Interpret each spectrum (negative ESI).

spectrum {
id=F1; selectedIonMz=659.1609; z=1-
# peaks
59.0137  4 = C2H3O2-
85.0295  6 = C4H5O2-
93.0345  7 = C6H5O-
96.9600  3
109.0294  4 = C6H5O2-
133.0294  9 = C8H5O2-
135.0451  7 = C8H7O2-
161.0243  5 = C9H5O3-
173.0453  6 = C7H9O5-
177.0193  3
179.0348  4 = C9H7O4-
191.0559  100 = C7H11O6-
192.0593  4
215.0558  5 = C9H11O6-
219.1234  8 = C10H19O5-
261.1342  8 = C12H21O6-
339.0499  5
351.0716  9
353.0870  10
467.0991  4
}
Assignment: Likely formula C31H32O16 ([M-H]-, ion C31H31O16-). Class: Organooxygen compounds. (p = 0.99). Energy setting: 27.5.

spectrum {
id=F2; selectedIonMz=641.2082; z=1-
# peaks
59.0137  19 = C2H3O2-
71.0137  31 = C3H3O2-
85.0295  31 = C4H5O2-
89.0245  12 = C3H5O3-
95.0138  11 = C5H3O2-
113.0244  70 = C5H5O3-
123.0451  33 = C7H7O2-
133.0295  28 = C8H5O2-
135.0451  100 = C8H7O2-
137.0243  82 = C7H5O3-
139.0401  15 = C7H7O3-
149.0242  25 = C8H5O3-
153.0554  11 = C8H9O3-
161.0242  85 = C9H5O3-
179.0345  26 = C9H7O4-
315.1083  9 = C14H19O8-
461.1652  27
611.1971  79
612.2006  12
623.1970  79
624.2016  14
641.2075  79 = C29H37O16- (precursor)
}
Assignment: Composition C29H37O16-; not identified further. (p = 0.99). Energy setting: 27.5.

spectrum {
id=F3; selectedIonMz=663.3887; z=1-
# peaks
59.0137  11 = C2H3O2-
61.9881  5
132.0216  10
133.0294  8 = C8H5O2-
134.0375  4
160.0165  60
161.0222  3
175.0398  73 = C10H7O3-
176.0431  3
193.0507  4 = C10H9O4-
469.3303  2
471.3475  5 = C30H47O4- (loss of C10H8O4)
663.3888  100 = C40H55O8- (precursor)
}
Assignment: Likely formula C40H56O8 ([M-H]-, ion C40H55O8-). (p = 0.98). Energy setting: 27.5.
Chance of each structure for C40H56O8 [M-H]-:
- 3-O-trans-Feruloyleuscaphic acid, COc1cc(C=CC(=O)OC2C(O)CC3(C)C(CCC4(C)C3CC=C3C5C(C(=O)O)(CCC(C)C5(C)O)CCC34C)C2(C)C)ccc1O: 8%
- COc1cc(C=CC(=O)OCC2(C)C(O)CCC3(C)C2CCC2(C)C3CC=C3C4C(C(=O)O)(CCC(C)C4(C)O)CCC32C)ccc1O: 4%
- other: 88%

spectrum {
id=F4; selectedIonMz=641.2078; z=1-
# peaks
59.0137  14 = C2H3O2-
71.0138  21 = C3H3O2-
72.9930  33 = C2HO3-
85.0294  19 = C4H5O2-
89.0244  10 = C3H5O3-
95.0139  6 = C5H3O2-
113.0244  48 = C5H5O3-
123.0451  29 = C7H7O2-
133.0293  28 = C8H5O2-
135.0451  64 = C8H7O2-
137.0242  60 = C7H5O3-
151.0399  20 = C8H7O3-
153.0554  7 = C8H9O3-
161.0242  98 = C9H5O3-
162.0275  8
179.0347  39 = C9H7O4-
197.0453  28 = C9H9O5-
315.1085  5 = C14H19O8-
461.1654  18
623.1966  58
624.1997  8
641.2076  100 = C29H37O16- (precursor)
}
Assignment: Likely formula C29H38O16 ([M-H]-, ion C29H37O16-). (p = 0.98). Energy setting: 27.5.

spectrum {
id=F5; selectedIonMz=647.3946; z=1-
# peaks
105.0344  3 = C7H5O-
132.0215  6
133.0294  19 = C8H5O2-
134.0376  3
145.0292  2 = C9H5O2-
149.0610  2 = C9H9O2-
160.0164  35
161.0198  2
175.0398  39 = C10H7O3-
176.0430  2
177.0192  4 = C9H5O4-
193.0505  2 = C10H9O4-
453.3376  2 = C30H45O3- (loss of C10H10O4)
497.3274  1
617.3865  2 = C39H53O6- (loss of CH2O)
618.3898  1
632.3714  5 = C39H52O7-•
647.3943  100 = C40H55O7- (precursor)
}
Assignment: Likely formula C40H56O7 ([M-H]-, ion C40H55O7-). (p = 1.00). Energy setting: 27.5.
Chance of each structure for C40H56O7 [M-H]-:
- Eucalyptolic acid, COc1cc(C=CC(=O)OC2C(O)CC3(C)C(CCC4(C)C3CC=C3C5CC(C)(C)CCC5(C(=O)O)CCC34C)C2(C)C)ccc1O: 7%
- COc1ccc(C=CC(=O)OC2C(O)CC3(C)C(CCC4(C)C3CC=C3C5C(C)C(C)CCC5(C(=O)O)CCC34C)C2(C)C)cc1O: 3%
- other: 90%

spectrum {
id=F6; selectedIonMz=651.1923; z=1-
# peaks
59.0137  4
117.0345  19 = C8H5O-
119.0502  9 = C8H7O-
145.0293  100 = C9H5O2-
146.0328  4
163.0400  15 = C9H7O3-
187.0401  3
325.0923  39
326.0950  3
}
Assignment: Composition C30H35O16-; not identified further. (p = 1.00). Energy setting: 27.5.

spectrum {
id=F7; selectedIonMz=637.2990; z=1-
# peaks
59.0137  40 = C2H3O2-
61.9883  39
71.0138  40 = C3H3O2-
80.9651  35
87.0087  11 = C3H3O3-
89.0244  52 = C3H5O3-
101.0244  26 = C4H5O3-
113.0244  23 = C5H5O3-
119.0349  16 = C4H7O4-
121.0294  26 = C7H5O2-
145.0295  11 = C9H5O2-
161.0453  15 = C6H9O5-
179.0557  19 = C6H11O6-
215.0324  19 = C6H12ClO6-
277.2171  100 = C18H29O2-
323.0985  40 = C12H19O10-
341.1086  72
577.2684  59
579.2687  22
601.3214  49
601.4723  14
637.2988  35 = C30H50ClO12- (precursor)
}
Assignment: Composition C30H50ClO12-; not identified further. (p = 0.95). Energy setting: 27.5.

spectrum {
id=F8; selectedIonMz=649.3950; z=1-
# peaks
55.0186  1 = C3H3O-
59.0137  7 = C2H3O2-
61.9883  2
71.0138  7 = C3H3O2-
72.9931  1 = C2HO3-
73.0293  2 = C3H5O2-
83.0137  2 = C4H3O2-
85.0294  4 = C4H5O2-
89.0244  2 = C3H5O3-
99.0088  1 = C4H3O3-
101.0244  6 = C4H5O3-
113.0244  4 = C5H5O3-
135.0450  1 = C8H7O2-
137.0240  2 = C7H5O3-
161.0247  1 = C9H5O3-
179.0347  1 = C9H7O4-
193.0505  1 = C10H9O4-
469.3317  1
487.3435  3 = C30H47O5- (loss of C6H10O5)
517.3353  2 = C34H45O4- (loss of C2H12O6)
631.3832  5
649.3940  100 = C36H57O10- (precursor)
}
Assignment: Composition C36H57O10-; not identified further. (p = 1.00). Energy setting: 27.5.

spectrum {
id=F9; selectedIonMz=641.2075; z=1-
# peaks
59.0137  28 = C2H3O2-
71.0137  16 = C3H3O2-
85.0294  4
89.0243  19 = C3H5O3-
93.0345  7 = C6H5O-
101.0242  13 = C4H5O3-
113.0243  9 = C5H5O3-
119.0501  81 = C8H7O-
135.0451  33 = C8H7O2-
163.0398  89
164.0433  4
173.0451  28 = C7H9O5-
191.0558  3
315.1080  100
316.1119  7
325.0924  29 = C17H11F2N4O-
}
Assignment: Ion C32H27F2N8O5-; neutral C32H28F2N8O5, RDBE 22; structure open. Energy setting: 27.5.

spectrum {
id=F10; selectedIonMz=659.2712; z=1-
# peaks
59.0137  10 = C2H3O2-
80.0504  6 = C5H6N-
96.9600  11
122.0612  20 = C7H8NO-
134.0611  9 = C8H8NO-
152.0716  47 = C8H10NO2-
161.0244  8 = C9H5O3-
180.0665  8 = C9H10NO3-
188.0716  17 = C11H10NO2-
247.0962  7
253.0980  8 = C15H13N2O2-
295.1083  33
307.1085  16
409.2366  7
453.2260  7
460.1871  37 = C23H28N2O8-•
497.2167  10
504.1772  100 = C27H26N3O7- (loss of C8H13NO2)
505.1799  16
536.2034  68 = C28H30N3O8- (loss of C7H9NO)
537.2065  12
659.2739  6 = C35H39N4O9- (precursor)
}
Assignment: Likely formula C35H40N4O9 ([M-H]-, ion C35H39N4O9-). (p = 0.98). Energy setting: 27.5.
Chance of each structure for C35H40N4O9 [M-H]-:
- C=CC1=C(C)C(C(O)c2[nH]c(C3c4[nH]c(Cc5[nH]c(C=O)c(C)c5CCO)c(C)c4C(=O)C3C(=O)OC)c(CCC(=O)O)c2C)NC1=O (in silico): 13%
- other: 87%

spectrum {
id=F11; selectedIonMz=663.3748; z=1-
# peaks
57.0345  2 = C3H5O-
59.0137  8 = C2H3O2-
61.9883  4
71.0137  7 = C3H3O2-
72.9929  2 = C2HO3-
75.0087  11 = C2H3O3-
85.0294  17 = C4H5O2-
87.0086  3 = C3H3O3-
89.0245  2 = C3H5O3-
95.0137  2 = C5H3O2-
96.9599  2
99.0086  2 = C4H3O3-
101.0243  2 = C4H5O3-
113.0243  14 = C5H5O3-
161.0243  2 = C9H5O3-
251.1287  2 = C14H19O4-
455.3157  6
459.2958  3
467.3167  5 = C30H43O4- (loss of C6H12O7)
487.3424  9
501.3033  2 = C33H41O4- (loss of C3H14O7)
663.3742  100 = C36H55O11- (precursor)
}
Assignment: Composition C36H55O11-; not identified further. (p = 1.00). Energy setting: 27.5.

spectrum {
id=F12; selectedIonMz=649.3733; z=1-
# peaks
133.0293  24 = C8H5O2-
134.0374  3
135.0451  9 = C8H7O2-
161.0241  70 = C9H5O3-
162.0277  2
179.0347  3
605.3835  3
649.3732  100 = C39H53O8- (precursor)
}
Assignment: Likely formula C39H54O8 ([M-H]-, ion C39H53O8-). (p = 0.99). Energy setting: 27.5.
Chance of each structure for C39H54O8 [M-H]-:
- 3-trans-Caffeoyltormentic acid, CC1CCC2(C(=O)O)CCC3(C)C(=CCC4C5(C)CC(O)C(OC(=O)C=Cc6ccc(O)c(O)c6)C(C)(C)C5CCC43C)C2C1(C)O: 11%
- CC1CCC2(C(=O)O)CCC3(C)C(=CCC4C5(C)CCC(O)C(C)(COC(=O)C=Cc6ccc(O)c(O)c6)C5CCC43C)C2C1(C)O (in silico): 6%
- other: 83%

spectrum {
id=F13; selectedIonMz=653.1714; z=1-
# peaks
71.0138  3
85.0295  4 = C4H5O2-
113.0244  6 = C5H5O3-
133.0294  17 = C8H5O2-
135.0451  54 = C8H7O2-
161.0242  43 = C9H5O3-
179.0347  100 = C9H7O4-
180.0382  4
487.1454  7 = C21H27O13- (loss of C8H6O4)
609.1826  4 = C28H33O15- (loss of CO2)
653.1716  6 = C29H33O17- (precursor)
}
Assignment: Composition C29H33O17-; not identified further. (p = 0.99). Energy setting: 27.5.

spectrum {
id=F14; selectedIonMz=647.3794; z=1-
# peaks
55.0187  1 = C3H3O-
57.0344  3 = C3H5O-
59.0138  2 = C2H3O2-
71.0137  6 = C3H3O2-
72.9930  2 = C2HO3-
75.0086  18 = C2H3O3-
85.0294  18 = C4H5O2-
87.0086  3 = C3H3O3-
89.0243  1 = C3H5O3-
95.0134  1 = C5H3O2-
96.9601  2
99.0087  2 = C4H3O3-
113.0244  12 = C5H5O3-
115.0034  1 = C4H3O4-
157.0140  1 = C6H5O5-
423.3254  1
439.3202  1
469.3313  1
471.3483  7 = C30H47O4- (loss of C6H8O6)
472.3491  1
571.3618  1
647.3791  100 = C36H55O10- (precursor)
}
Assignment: [M-H]- of Olean-12-en-28-oic acid, 3-(beta-D-glucopyranuronosyloxy)-23-hydroxy-, (3beta,5xi,9xi,18xi)- (C36H56O10); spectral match. CC1(C)CCC2(C(=O)O)CCC3(C)C(=CCC4C5(C)CCC(OC6OC(C(=O)O)C(O)C(O)C6O)C(C)(CO)C5CCC43C)C2C1 Regioisomers cannot be ruled out by MS2. Energy setting: 27.5.

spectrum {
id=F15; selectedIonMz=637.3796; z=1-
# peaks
55.0187  3 = C3H3O-
59.0137  17 = C2H3O2-
71.0137  28 = C3H3O2-
73.0294  14 = C3H5O2-
83.0137  7 = C4H3O2-
85.0294  14 = C4H5O2-
89.0243  7 = C3H5O3-
95.0135  2 = C5H3O2-
97.0292  2 = C5H5O2-
99.0087  6 = C4H3O3-
101.0243  23 = C4H5O3-
111.0085  4 = C5H3O3-
113.0243  9 = C5H5O3-
125.0243  2 = C6H5O3-
134.0372  4 = C8H6O2-•
161.0245  4 = C9H5O3-
161.0450  2 = C6H9O5-
193.0507  3 = C10H9O4-
343.2840  5
505.3376  24
506.3421  3
637.3795  100 = C31H57O13- (precursor)
}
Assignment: Likely formula C31H58O13 ([M-H]-, ion C31H57O13-). (p = 0.96). Energy setting: 27.5.

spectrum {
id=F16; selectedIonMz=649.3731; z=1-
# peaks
117.0345  27 = C8H5O-
119.0501  10 = C8H7O-
145.0293  100 = C9H5O2-
146.0327  5
163.0398  8 = C9H7O3-
487.3417  6
649.3745  69 = C39H53O8- (precursor)
}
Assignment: Likely formula C39H54O8 ([M-H]-, ion C39H53O8-). (p = 0.99). Energy setting: 27.5.

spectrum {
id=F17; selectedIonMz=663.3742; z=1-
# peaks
55.0186  1 = C3H3O-
57.0344  4 = C3H5O-
59.0138  3 = C2H3O2-
61.9882  3
71.0137  5 = C3H3O2-
72.9931  1 = C2HO3-
75.0087  15 = C2H3O3-
85.0294  22 = C4H5O2-
87.0087  2 = C3H3O3-
95.0139  2 = C5H3O2-
96.9601  1
99.0087  3 = C4H3O3-
101.0242  1 = C4H5O3-
113.0244  16 = C5H5O3-
116.0113  1
157.0141  1 = C6H5O5-
175.0244  1 = C6H7O6-
469.3334  3 = C30H45O4- (loss of C6H10O7)
487.3422  7
571.3112  1
587.3595  1 = C34H51O8- (loss of C2H4O3)
663.3741  100 = C36H55O11- (precursor)
}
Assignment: Composition C36H55O11-; not identified further. (p = 1.00). Energy setting: 27.5.

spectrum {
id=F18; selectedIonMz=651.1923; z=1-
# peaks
71.0138  4
85.0294  5 = C4H5O2-
113.0243  8 = C5H5O3-
133.0294  22 = C8H5O2-
134.0377  5
135.0451  67 = C8H7O2-
161.0242  62 = C9H5O3-
179.0347  100 = C9H7O4-
180.0381  5
487.1441  3
651.1921  17 = C30H35O16- (precursor)
}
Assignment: Likely formula C30H36O16 ([M-H]-, ion C30H35O16-). (p = 1.00). Energy setting: 27.5.

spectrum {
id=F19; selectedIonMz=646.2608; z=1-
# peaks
59.0136  11 = C2H3O2-
71.0137  14 = C3H3O2-
72.0091  12 = C2H2NO2-
99.0565  6 = C4H7N2O-
100.0403  100 = C4H6NO2-
129.0669  10 = C5H9N2O2-
138.0559  7 = C7H8NO2-
164.0716  9 = C9H10NO2-
201.0879  8 = C8H13N2O4-
276.1353  8 = C14H18N3O3-
300.0281  7
301.0329  6
378.1628  13
378.2092  5
404.1406  5 = C15H20F2N5O6-
422.1923  19
556.2267  8
584.2614  6 = C29H33F3N7O3- (loss of CH2O3)
610.1518  9
628.2501  79 = C30H33F3N7O5- (loss of H2O)
629.2512  15
646.2629  11 = C30H35F3N7O6- (precursor)
}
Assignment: Formula C30H36F3N7O6 ([M-H]-), rings plus double bonds: 15. No structure assigned. Energy setting: 27.5.

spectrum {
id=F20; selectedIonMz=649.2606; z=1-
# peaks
59.0137  62 = C2H3O2-
61.9882  9
71.0138  7 = C3H3O2-
104.0354  8
134.0369  5
135.0453  6
137.0246  7
153.1033  5
155.1187  5
161.0243  7
164.0474  6
176.0711  8
179.0710  6
193.0500  8
246.1492  8
285.0399  8
391.1867  9
451.2081  9
562.2288  5
619.2500  22 = C26H34F2N10O4P- (loss of CH2O)
631.2470  6 = C27H34F2N10O4P- (loss of H2O)
649.2622  100 = C27H36F2N10O5P- (precursor)
}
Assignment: Level 4: C27H36F2N10O5P-. Energy setting: 27.5.

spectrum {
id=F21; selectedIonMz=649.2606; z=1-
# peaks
59.0137  62 = C2H3O2-
61.9882  9
71.0138  7 = C3H3O2-
104.0354  8
134.0369  5
135.0453  6
137.0246  7
153.1033  5
155.1187  5
161.0243  7
164.0474  6
176.0711  8
179.0710  6
193.0500  8
246.1492  8
285.0399  8
391.1867  9
451.2081  9
562.2288  5
619.2500  22 = C26H34F2N10O4P- (loss of CH2O)
631.2470  6 = C27H34F2N10O4P- (loss of H2O)
649.2622  100 = C27H36F2N10O5P- (precursor)
}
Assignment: Formula only (level 4): ion C27H36F2N10O5P-; adduct uncertain. Energy setting: 27.5.

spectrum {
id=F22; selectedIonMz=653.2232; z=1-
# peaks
59.0138  3
71.0137  8 = C3H3O2-
85.0295  4 = C4H5O2-
93.0344  61 = C6H5O-
95.0136  3
101.0243  9 = C4H5O3-
108.0217  3
113.0243  5 = C5H5O3-
121.0294  34 = C7H5O2-
134.0374  3
135.0450  4 = C8H7O2-
136.0164  7
137.0242  83 = C7H5O3-
151.0398  5 = C8H7O3-
161.0240  4 = C9H5O3-
163.0399  3
281.0661  77
282.0699  4
356.1258  45
357.1327  16
371.1490  16
653.2220  100 = C34H37O13- (precursor)
}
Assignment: Likely formula C34H38O13 ([M-H]-, ion C34H37O13-). (p = 0.99). Energy setting: 27.5.

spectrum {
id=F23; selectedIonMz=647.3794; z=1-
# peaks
55.0185  1 = C3H3O-
57.0344  3 = C3H5O-
59.0137  2 = C2H3O2-
61.9881  1
68.9980  1
71.0138  4 = C3H3O2-
72.9930  2 = C2HO3-
75.0086  22 = C2H3O3-
83.0136  1 = C4H3O2-
85.0294  20 = C4H5O2-
87.0087  1 = C3H3O3-
95.0138  3 = C5H3O2-
96.9599  1
99.0090  2 = C4H3O3-
112.0166  1
113.0243  10 = C5H5O3-
157.0135  1
453.3364  1
471.3456  3
525.3553  1
571.3612  1
647.3790  100 = C36H55O10- (precursor)
}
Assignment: C36H56O10, seen as [M-H]-. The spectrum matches Olean-12-en-28-oic acid, 3-(beta-D-glucopyranuronosyloxy)-23-hydroxy-, (3beta,5xi,9xi,18xi)-, CC1(C)CCC2(C(=O)O)CCC3(C)C(=CCC4C5(C)CCC(OC6OC(C(=O)O)C(O)C(O)C6O)C(C)(CO)C5CCC43C)C2C1 (MSI level 2). Regioisomers cannot be ruled out by MS2. Energy setting: 27.5.

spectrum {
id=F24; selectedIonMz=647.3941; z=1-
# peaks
105.0345  4 = C7H5O-
132.0215  6
133.0294  19 = C8H5O2-
134.0376  3
145.0294  2 = C9H5O2-
149.0607  2 = C9H9O2-
160.0164  34
161.0201  2
175.0397  38 = C10H7O3-
176.0432  2
177.0190  4 = C9H5O4-
193.0501  1
453.3348  1
617.3853  2 = C39H53O6- (loss of CH2O)
632.3712  6 = C39H52O7-•
647.3945  100 = C40H55O7- (precursor)
}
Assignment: Likely formula C40H56O7 ([M-H]-, ion C40H55O7-). Class: Prenol lipids. (p = 1.00). Energy setting: 27.5.
Chance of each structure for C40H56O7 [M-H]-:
- Eucalyptolic acid, COc1cc(C=CC(=O)OC2C(O)CC3(C)C(CCC4(C)C3CC=C3C5CC(C)(C)CCC5(C(=O)O)CCC34C)C2(C)C)ccc1O: 7%
- COc1ccc(C=CC(=O)OC2C(O)CC3(C)C(CCC4(C)C3CC=C3C5C(C)C(C)CCC5(C(=O)O)CCC34C)C2(C)C)cc1O: 3%
- other: 90%

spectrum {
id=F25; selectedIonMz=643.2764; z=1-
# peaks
101.0243  13 = C4H5O3-
107.0374  9 = C4H3N4-
120.0817  13 = C8H10N-
122.0611  82 = C7H8NO-
135.0451  18 = C8H7O2-
137.0242  15 = C7H5O3-
152.0715  94 = C8H10NO2-
161.0246  11 = C9H5O3-
179.0348  15 = C9H7O4-
223.0873  16 = C14H11N2O-
237.1030  16 = C15H13N2O-
239.1189  17 = C15H15N2O-
279.1131  25
291.0871  13
402.1821  29 = C24H24N3O3-
444.1924  14 = C23H28N2O7-•
448.1863  25 = C22H28N2O8-•
488.1821  14
520.2083  24
567.2603  13
611.2501  36
643.2786  100 = C35H39N4O8- (precursor)
}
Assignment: Likely formula C35H40N4O8 ([M-H]-, ion C35H39N4O8-). (p = 0.96). Energy setting: 27.5.
Chance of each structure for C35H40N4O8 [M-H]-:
- C=CC1=C(C)C(Cc2[nH]c(C3c4[nH]c(Cc5[nH]c(C=O)c(C)c5CCO)c(C)c4C(=O)C3C(=O)OC)c(CCC(=O)O)c2C)NC1=O: 29%
- other: 71%

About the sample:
Study organism: Osmanthus fragrans
Acquired on: Q Exactive
Data set: Reference metabolome of Osmanthus fragrans, several tissues, redundant spectra removed
